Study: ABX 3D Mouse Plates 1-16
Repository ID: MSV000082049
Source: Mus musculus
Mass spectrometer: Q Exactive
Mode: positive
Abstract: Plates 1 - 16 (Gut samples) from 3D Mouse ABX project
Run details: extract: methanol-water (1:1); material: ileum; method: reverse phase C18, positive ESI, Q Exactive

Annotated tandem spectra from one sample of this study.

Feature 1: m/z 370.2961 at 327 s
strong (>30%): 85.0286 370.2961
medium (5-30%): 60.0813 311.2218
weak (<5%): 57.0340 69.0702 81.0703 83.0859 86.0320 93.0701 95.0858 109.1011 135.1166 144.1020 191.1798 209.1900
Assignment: [M+H]+ of CAR 14:1, C21H39NO4 (rule-based lipid annotation). The chain is known only by its carbons and double bonds.
Peak formulas, by exact mass: 370.2961 C21H40NO4+ (precursor); 311.2218 C18H31O4+ (loss of C3H9N); 85.0286 C4H5O2+; 60.0813 C3H10N+

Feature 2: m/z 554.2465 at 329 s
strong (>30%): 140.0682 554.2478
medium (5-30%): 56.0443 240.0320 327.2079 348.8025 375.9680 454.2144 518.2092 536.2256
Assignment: Unknown.

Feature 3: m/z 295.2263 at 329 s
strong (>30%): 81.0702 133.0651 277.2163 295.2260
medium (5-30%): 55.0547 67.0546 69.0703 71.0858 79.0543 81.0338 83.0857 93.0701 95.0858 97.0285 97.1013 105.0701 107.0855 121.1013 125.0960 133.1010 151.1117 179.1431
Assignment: Ion formula C18H31O3+; adduct and structure open.
Peak formulas, by exact mass: 295.2260 C18H31O3+ (precursor); 277.2163 C18H29O2+ (loss of H2O); 179.1431 C12H19O+; 151.1117 C10H15O+; 133.1010 C10H13+; 133.0651 C9H9O+; 125.0960 C8H13O+; 121.1013 C9H13+; 107.0855 C8H11+; 105.0701 C8H9+; 97.1013 C7H13+; 97.0285 C5H5O2+; 95.0858 C7H11+; 93.0701 C7H9+; 83.0857 C6H11+; 81.0702 C6H9+; 81.0338 C5H5O+; 79.0543 C6H7+; 71.0858 C5H11+; 69.0703 C5H9+; 67.0546 C5H7+; 55.0547 C4H7+

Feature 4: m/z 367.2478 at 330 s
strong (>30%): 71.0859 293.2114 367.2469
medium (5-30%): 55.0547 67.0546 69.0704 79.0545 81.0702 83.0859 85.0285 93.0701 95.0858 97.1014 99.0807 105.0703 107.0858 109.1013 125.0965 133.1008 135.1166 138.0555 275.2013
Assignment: Ion formula C21H35O5+; adduct and structure open.
Peak formulas, by exact mass: 367.2469 C21H35O5+ (precursor); 293.2114 C18H29O3+ (loss of C3H6O2); 275.2013 C18H27O2+ (loss of C3H8O3); 135.1166 C10H15+; 133.1008 C10H13+; 125.0965 C8H13O+; 109.1013 C8H13+; 107.0858 C8H11+; 105.0703 C8H9+; 99.0807 C6H11O+; 97.1014 C7H13+; 95.0858 C7H11+; 93.0701 C7H9+; 85.0285 C4H5O2+; 83.0859 C6H11+; 81.0702 C6H9+; 79.0545 C6H7+; 71.0859 C5H11+; 69.0704 C5H9+; 67.0546 C5H7+; 55.0547 C4H7+

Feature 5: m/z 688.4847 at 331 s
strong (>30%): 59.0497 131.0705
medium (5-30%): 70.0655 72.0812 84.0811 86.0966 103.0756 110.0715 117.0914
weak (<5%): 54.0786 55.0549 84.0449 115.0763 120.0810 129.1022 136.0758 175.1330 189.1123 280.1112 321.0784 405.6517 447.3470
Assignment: Likely formula C33H66O13 ([M+NH4]+, ion C33H70NO13+). Likely class: Organooxygen compounds.
Possible structures for C33H66O13 [M+NH4]+ (probability): 0.10 CC(O)COC(C)COC(C)COC(C)COC(C)COC(C)COC(C)COC(C)COC(C)COC(C)COC(C)C(=O)O (in silico); 0.08 CC(O)COC(C)COC(C)COC(C)COC(C)COC(C)COC(C)COC(C)COC(C)COC(C)COCCC(=O)O; 0.82 not listed
Peak formulas, by exact mass: 131.0705 C6H11O3+; 117.0914 C6H13O2+; 103.0756 C5H11O2+; 59.0497 C3H7O+

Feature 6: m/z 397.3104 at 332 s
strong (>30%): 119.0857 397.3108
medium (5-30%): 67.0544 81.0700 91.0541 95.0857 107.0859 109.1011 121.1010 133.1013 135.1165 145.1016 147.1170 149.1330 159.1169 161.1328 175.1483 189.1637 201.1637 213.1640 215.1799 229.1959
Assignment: Ion formula C27H41O2+; adduct and structure open. Likely class: Steroids and steroid derivatives.
Peak formulas, by exact mass: 397.3108 C27H41O2+ (precursor); 229.1959 C17H25+; 215.1799 C16H23+; 213.1640 C16H21+; 201.1637 C15H21+; 189.1637 C14H21+; 175.1483 C13H19+; 161.1328 C12H17+; 159.1169 C12H15+; 149.1330 C11H17+; 147.1170 C11H15+; 145.1016 C11H13+; 135.1165 C10H15+; 133.1013 C10H13+; 121.1010 C9H13+; 119.0857 C9H11+; 109.1011 C8H13+; 107.0859 C8H11+; 95.0857 C7H11+; 91.0541 C7H7+; 81.0700 C6H9+; 67.0544 C5H7+

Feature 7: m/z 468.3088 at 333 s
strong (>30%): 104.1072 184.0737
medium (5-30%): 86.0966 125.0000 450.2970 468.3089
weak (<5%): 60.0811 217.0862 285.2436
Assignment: LPC 14:0, C22H46NO7P, [M+H]+; lysophosphatidylcholine by its class-specific fragments. The spectrum gives chain length, not branching or attachment site.
Peak formulas, by exact mass: 468.3089 C22H47NO7P+ (precursor); 450.2970 C22H45NO6P+ (loss of H2O); 184.0737 C5H15NO4P+; 125.0000 C2H6O4P+; 104.1072 C5H14NO+; 86.0966 C5H12N+; 60.0811 C3H10N+

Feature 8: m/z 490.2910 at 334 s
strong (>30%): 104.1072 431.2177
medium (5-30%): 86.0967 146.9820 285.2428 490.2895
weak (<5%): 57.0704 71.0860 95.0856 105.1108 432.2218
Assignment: LPC 14:0, C22H46NO7P, [M+Na]+ (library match). The spectrum gives chain length, not branching or attachment site. Class: lysophosphatidylcholine.
Peak formulas, by exact mass: 490.2895 C22H46NNaO7P+ (precursor); 431.2177 C19H37NaO7P+ (loss of C3H9N); 285.2428 C17H33O3+; 146.9820 C2H5NaO4P+; 104.1072 C5H14NO+; 86.0967 C5H12N+

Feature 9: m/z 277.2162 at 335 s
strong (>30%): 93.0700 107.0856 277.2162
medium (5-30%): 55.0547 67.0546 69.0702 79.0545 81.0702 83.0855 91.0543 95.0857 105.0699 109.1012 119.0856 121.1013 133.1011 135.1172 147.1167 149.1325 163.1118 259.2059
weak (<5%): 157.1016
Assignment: Ion formula C18H29O2+; adduct and structure open.
Peak formulas, by exact mass: 277.2162 C18H29O2+ (precursor); 259.2059 C18H27O+ (loss of H2O); 163.1118 C11H15O+; 149.1325 C11H17+; 147.1167 C11H15+; 135.1172 C10H15+; 133.1011 C10H13+; 121.1013 C9H13+; 119.0856 C9H11+; 109.1012 C8H13+; 107.0856 C8H11+; 105.0699 C8H9+; 95.0857 C7H11+; 93.0700 C7H9+; 91.0543 C7H7+; 83.0855 C6H11+; 81.0702 C6H9+; 79.0545 C6H7+; 69.0702 C5H9+; 67.0546 C5H7+; 55.0547 C4H7+

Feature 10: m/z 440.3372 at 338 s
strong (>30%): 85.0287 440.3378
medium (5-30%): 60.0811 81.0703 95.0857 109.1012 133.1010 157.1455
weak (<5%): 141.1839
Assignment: [M+H]+ of CAR 18:2;O, C25H45NO5 (rule-based lipid annotation).
Peak formulas, by exact mass: 440.3378 C25H46NO5+ (precursor); 133.1010 C10H13+; 109.1012 C8H13+; 95.0857 C7H11+; 85.0287 C4H5O2+; 81.0703 C6H9+; 60.0811 C3H10N+

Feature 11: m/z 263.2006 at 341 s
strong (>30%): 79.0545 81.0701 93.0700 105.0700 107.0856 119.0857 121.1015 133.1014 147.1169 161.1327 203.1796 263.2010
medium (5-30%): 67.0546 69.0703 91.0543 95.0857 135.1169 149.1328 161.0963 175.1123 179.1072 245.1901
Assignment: Ion formula C17H27O2+; adduct and structure open.
Peak formulas, by exact mass: 263.2010 C17H27O2+ (precursor); 245.1901 C17H25O+ (loss of H2O); 203.1796 C15H23+ (loss of C2H4O2); 179.1072 C11H15O2+ (loss of C6H12); 175.1123 C12H15O+ (loss of C5H12O); 161.1327 C12H17+; 161.0963 C11H13O+; 149.1328 C11H17+; 147.1169 C11H15+; 135.1169 C10H15+; 133.1014 C10H13+; 121.1015 C9H13+; 119.0857 C9H11+; 107.0856 C8H11+; 105.0700 C8H9+; 95.0857 C7H11+; 93.0700 C7H9+; 91.0543 C7H7+; 81.0701 C6H9+; 79.0545 C6H7+; 69.0703 C5H9+; 67.0546 C5H7+

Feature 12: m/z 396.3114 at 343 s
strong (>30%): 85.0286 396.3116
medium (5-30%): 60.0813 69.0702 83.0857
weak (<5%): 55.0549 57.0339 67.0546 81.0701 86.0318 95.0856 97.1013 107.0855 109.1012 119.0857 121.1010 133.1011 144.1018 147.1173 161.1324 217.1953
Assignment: Ion formula C23H42NO4+; adduct and structure open. Likely class: Fatty Acyls.
Peak formulas, by exact mass: 396.3116 C23H42NO4+ (precursor); 95.0856 C7H11+; 85.0286 C4H5O2+; 83.0857 C6H11+; 69.0702 C5H9+; 60.0813 C3H10N+

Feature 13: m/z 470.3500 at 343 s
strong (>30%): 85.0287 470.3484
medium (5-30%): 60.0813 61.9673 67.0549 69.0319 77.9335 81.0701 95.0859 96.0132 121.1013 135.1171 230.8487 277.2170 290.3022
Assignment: Fragments are those of a acylcarnitine. Mass fits CAR 19:2;O2, C26H47NO6, as [M+H]+.
Peak formulas, by exact mass: 470.3484 C26H48NO6+ (precursor); 277.2170 C18H29O2+; 135.1171 C10H15+; 121.1013 C9H13+; 95.0859 C7H11+; 85.0287 C4H5O2+; 81.0701 C6H9+; 67.0549 C5H7+; 60.0813 C3H10N+

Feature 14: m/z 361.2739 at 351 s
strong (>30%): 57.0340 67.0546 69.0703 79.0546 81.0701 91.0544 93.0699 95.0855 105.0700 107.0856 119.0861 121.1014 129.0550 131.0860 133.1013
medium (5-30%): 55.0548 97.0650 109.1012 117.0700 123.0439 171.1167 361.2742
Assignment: Ion formula C23H37O3+; adduct and structure open.
Peak formulas, by exact mass: 361.2742 C23H37O3+ (precursor); 171.1167 C13H15+; 133.1013 C10H13+; 131.0860 C10H11+; 129.0550 C6H9O3+; 123.0439 C7H7O2+; 121.1014 C9H13+; 119.0861 C9H11+; 117.0700 C9H9+; 109.1012 C8H13+; 107.0856 C8H11+; 105.0700 C8H9+; 97.0650 C6H9O+; 95.0855 C7H11+; 93.0699 C7H9+; 91.0544 C7H7+; 81.0701 C6H9+; 79.0546 C6H7+; 69.0703 C5H9+; 67.0546 C5H7+; 57.0340 C3H5O+; 55.0548 C4H7+

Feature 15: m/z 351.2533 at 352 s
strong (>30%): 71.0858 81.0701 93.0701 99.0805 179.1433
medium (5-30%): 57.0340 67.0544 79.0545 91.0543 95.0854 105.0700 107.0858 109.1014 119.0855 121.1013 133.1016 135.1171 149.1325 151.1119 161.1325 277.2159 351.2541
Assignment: Ion formula C21H35O4+; adduct and structure open.
Peak formulas, by exact mass: 351.2541 C21H35O4+ (precursor); 277.2159 C18H29O2+ (loss of C3H6O2); 179.1433 C12H19O+; 161.1325 C12H17+; 151.1119 C10H15O+; 149.1325 C11H17+; 135.1171 C10H15+; 133.1016 C10H13+; 121.1013 C9H13+; 119.0855 C9H11+; 109.1014 C8H13+; 107.0858 C8H11+; 105.0700 C8H9+; 99.0805 C6H11O+; 95.0854 C7H11+; 93.0701 C7H9+; 91.0543 C7H7+; 81.0701 C6H9+; 79.0545 C6H7+; 71.0858 C5H11+; 67.0544 C5H7+; 57.0340 C3H5O+

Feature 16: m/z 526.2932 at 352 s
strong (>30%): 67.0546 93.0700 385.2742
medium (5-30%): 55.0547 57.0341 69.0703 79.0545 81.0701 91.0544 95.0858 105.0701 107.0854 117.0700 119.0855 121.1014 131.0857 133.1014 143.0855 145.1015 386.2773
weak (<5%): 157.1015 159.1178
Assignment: lysophosphatidylethanolamine; LPE 22:6; C27H44NO7P; [M+H]+. Double-bond position and branching are not determined.
Peak formulas, by exact mass: 385.2742 C25H37O3+; 145.1015 C11H13+; 143.0855 C11H11+; 133.1014 C10H13+; 131.0857 C10H11+; 121.1014 C9H13+; 119.0855 C9H11+; 117.0700 C9H9+; 107.0854 C8H11+; 105.0701 C8H9+; 95.0858 C7H11+; 93.0700 C7H9+; 91.0544 C7H7+; 81.0701 C6H9+; 79.0545 C6H7+; 69.0703 C5H9+; 67.0546 C5H7+; 57.0341 C3H5O+; 55.0547 C4H7+

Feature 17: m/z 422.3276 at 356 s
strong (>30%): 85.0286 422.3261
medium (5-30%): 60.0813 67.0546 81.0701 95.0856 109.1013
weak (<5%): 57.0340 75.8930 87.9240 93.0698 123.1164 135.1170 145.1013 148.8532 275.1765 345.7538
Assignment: Ion formula C25H44NO4+; adduct and structure open. Likely class: Fatty Acyls.
Peak formulas, by exact mass: 422.3261 C25H44NO4+ (precursor); 109.1013 C8H13+; 95.0856 C7H11+; 85.0286 C4H5O2+; 81.0701 C6H9+; 67.0546 C5H7+; 60.0813 C3H10N+

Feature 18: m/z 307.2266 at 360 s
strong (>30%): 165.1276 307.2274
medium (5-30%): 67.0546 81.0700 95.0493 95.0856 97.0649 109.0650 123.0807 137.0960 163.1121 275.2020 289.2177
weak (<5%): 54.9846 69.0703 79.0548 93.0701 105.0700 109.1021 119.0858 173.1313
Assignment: Ion formula C19H31O3+; adduct and structure open.
Peak formulas, by exact mass: 307.2274 C19H31O3+ (precursor); 289.2177 C19H29O2+ (loss of H2O); 275.2020 C18H27O2+ (loss of CH4O); 165.1276 C11H17O+; 163.1121 C11H15O+; 137.0960 C9H13O+; 123.0807 C8H11O+; 119.0858 C9H11+; 109.1021 C8H13+; 109.0650 C7H9O+; 105.0700 C8H9+; 97.0649 C6H9O+; 95.0856 C7H11+; 95.0493 C6H7O+; 81.0700 C6H9+; 79.0548 C6H7+; 69.0703 C5H9+; 67.0546 C5H7+

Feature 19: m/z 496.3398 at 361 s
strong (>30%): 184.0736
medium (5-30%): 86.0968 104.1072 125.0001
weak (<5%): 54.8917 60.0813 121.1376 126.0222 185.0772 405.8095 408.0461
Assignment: [M+H]+ of LPC 16:0, C24H50NO7P (rule-based lipid annotation). The spectrum gives chain length, not branching or attachment site.
Peak formulas, by exact mass: 184.0736 C5H15NO4P+; 125.0001 C2H6O4P+; 104.1072 C5H14NO+; 86.0968 C5H12N+

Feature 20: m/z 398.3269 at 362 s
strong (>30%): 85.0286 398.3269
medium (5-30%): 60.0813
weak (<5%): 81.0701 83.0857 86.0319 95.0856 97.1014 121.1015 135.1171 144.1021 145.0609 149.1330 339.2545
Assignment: Ion formula C23H44NO4+; adduct and structure open. Likely class: Fatty Acyls.
Peak formulas, by exact mass: 398.3269 C23H44NO4+ (precursor); 85.0286 C4H5O2+; 60.0813 C3H10N+
